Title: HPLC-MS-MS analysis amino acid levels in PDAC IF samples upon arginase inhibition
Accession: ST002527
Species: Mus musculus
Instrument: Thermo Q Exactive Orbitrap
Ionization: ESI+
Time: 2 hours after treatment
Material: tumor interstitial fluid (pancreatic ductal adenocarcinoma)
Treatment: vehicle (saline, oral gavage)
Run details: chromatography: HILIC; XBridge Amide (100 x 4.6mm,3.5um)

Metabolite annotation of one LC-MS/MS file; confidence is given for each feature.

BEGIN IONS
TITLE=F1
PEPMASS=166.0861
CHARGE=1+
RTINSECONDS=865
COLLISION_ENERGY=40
103.0545 4
107.0499 3
109.0762 4
120.0206 3
120.0808 100 C8H10N+ phenylalanine immonium
124.0871 14
166.0853 5 C9H12NO2+ (precursor)
END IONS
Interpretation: [M+H]+ of C9H11NO2: Phenylalanine, NC(Cc1ccccc1)C(=O)O.
Ranked candidates for C9H11NO2 [M+H]+: Phenylalanine, NC(Cc1ccccc1)C(=O)O: 0.93; not listed: 0.07

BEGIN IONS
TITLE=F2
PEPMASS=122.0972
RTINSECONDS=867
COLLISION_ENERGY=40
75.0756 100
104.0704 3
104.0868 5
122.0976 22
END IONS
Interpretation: No annotation.

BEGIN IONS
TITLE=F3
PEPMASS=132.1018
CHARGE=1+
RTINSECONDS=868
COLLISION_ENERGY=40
69.0700 7 C5H9+ (CH5NO2 lost)
86.0964 100 C5H12N+ (CH2O2 lost)
132.1020 2 C6H14NO2+ (precursor)
END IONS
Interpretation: Likely formula C6H13NO2 ([M+H]+, ion C6H14NO2+).
Ranked candidates for C6H13NO2 [M+H]+: Isoleucine, CCC(C)C(N)C(=O)O: 0.45; Leucine, CC(C)CC(N)C(=O)O: 0.12; Norleucine, CCCCC(N)C(=O)O: 0.04; not listed: 0.39

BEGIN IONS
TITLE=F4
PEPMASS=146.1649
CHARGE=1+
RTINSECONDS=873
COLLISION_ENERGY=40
58.0654 5 C3H8N+ (C4H12N2 lost)
72.0808 100 C4H10N+ (piece *CCCCN)
75.0919 7 C3H11N2+ (C4H9N lost)
84.0810 5
112.1120 28
129.1386 11 C7H17N2+ (NH3 lost)
146.1651 7 C7H20N3+ (precursor)
END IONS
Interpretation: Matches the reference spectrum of spermidine. Formula C7H19N3, ion [M+H]+, structure NCCCCNCCCN.

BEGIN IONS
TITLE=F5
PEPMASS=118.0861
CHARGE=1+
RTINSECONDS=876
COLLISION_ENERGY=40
55.0546 9 C4H7+ (CH5NO2 lost)
72.0808 100 C4H10N+ (CH2O2 lost)
118.0862 6 C5H12NO2+ (precursor)
END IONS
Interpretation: Ion formula C5H12NO2+; adduct and structure open. Class: Carboxylic acids and derivatives.

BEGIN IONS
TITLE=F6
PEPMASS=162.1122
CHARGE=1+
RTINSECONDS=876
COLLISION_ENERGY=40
60.0808 24 C3H10N+
85.0282 37 C4H5O2+ (C3H11NO lost)
103.0390 49 C4H7O3+ (C3H9N lost)
155.0973 24
162.1125 100 C7H16NO3+ (precursor)
END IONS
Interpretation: Ion formula C7H16NO3+; adduct and structure open.

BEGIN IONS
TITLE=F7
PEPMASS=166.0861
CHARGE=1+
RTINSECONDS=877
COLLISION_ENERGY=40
93.0701 3 C7H9+ (C2H3NO2 lost)
103.0541 3 C8H7+ (CH5NO2 lost)
107.0492 3 C7H7O+ (C2H5NO lost)
120.0808 100 C8H10N+ (CH2O2 lost)
124.0871 19
131.0497 3 C9H7O+ (H2O + NH3 lost)
148.0757 7
166.0859 10 C9H12NO2+ (precursor)
END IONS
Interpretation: [M+H]+ of Phenylalanine (C9H11NO2); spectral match. NC(Cc1ccccc1)C(=O)O Isomers are not excluded.

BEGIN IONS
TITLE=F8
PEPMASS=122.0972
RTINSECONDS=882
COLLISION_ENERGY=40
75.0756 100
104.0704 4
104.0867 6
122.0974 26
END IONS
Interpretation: Not annotated.

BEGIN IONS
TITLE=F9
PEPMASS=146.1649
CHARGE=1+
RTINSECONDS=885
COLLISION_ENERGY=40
58.0655 5 C3H8N+ (C4H12N2 lost)
72.0808 100 C4H10N+ (piece *CCCCN)
75.0917 5 C3H11N2+ (C4H9N lost)
84.0810 5
112.1120 32
129.1385 16 C7H17N2+ (NH3 lost)
146.1650 8 C7H20N3+ (precursor)
END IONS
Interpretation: Neutral formula C7H19N3 ([M+H]+); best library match spermidine, SMILES NCCCCNCCCN.

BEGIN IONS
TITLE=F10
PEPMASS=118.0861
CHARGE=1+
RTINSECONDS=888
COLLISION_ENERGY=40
55.0546 9 C4H7+ (CH5NO2 lost)
72.0808 100 C4H10N+ (CH2O2 lost)
118.0862 7 C5H12NO2+ (precursor)
END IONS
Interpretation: Ion formula C5H12NO2+; adduct and structure open.

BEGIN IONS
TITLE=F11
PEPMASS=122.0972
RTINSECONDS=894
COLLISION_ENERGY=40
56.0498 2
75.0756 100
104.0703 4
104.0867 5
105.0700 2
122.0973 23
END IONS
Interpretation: No annotation.

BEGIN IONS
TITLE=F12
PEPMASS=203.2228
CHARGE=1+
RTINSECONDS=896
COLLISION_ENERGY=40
58.0653 8 C3H8N+
72.0809 5 C4H10N+
84.0808 12 C5H10N+
102.0913 2
112.1120 100
129.1385 52 C7H17N2+ (piece *CCCCNCCCN)
END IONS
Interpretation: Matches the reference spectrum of Spermine. Formula C10H26N4, ion [M+H]+, structure NCCCNCCCCNCCCN.

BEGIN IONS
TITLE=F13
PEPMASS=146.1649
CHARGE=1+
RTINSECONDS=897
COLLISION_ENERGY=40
58.0654 6 C3H8N+ (C4H12N2 lost)
72.0808 100 C4H10N+ (piece *CCCCN)
75.0917 6 C3H11N2+ (C4H9N lost)
84.0806 3
112.1120 26
129.1385 12 C7H17N2+ (NH3 lost)
146.1651 7 C7H20N3+ (precursor)
END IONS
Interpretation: spermidine, C7H19N3, [M+H]+, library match (level 2). SMILES NCCCCNCCCN

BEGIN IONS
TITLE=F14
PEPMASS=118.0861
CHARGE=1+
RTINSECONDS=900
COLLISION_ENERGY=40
55.0546 10 C4H7+ (CH5NO2 lost)
72.0808 100 C4H10N+ (CH2O2 lost)
118.0863 6 C5H12NO2+ (precursor)
END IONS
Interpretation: Ion formula C5H12NO2+; adduct and structure open.
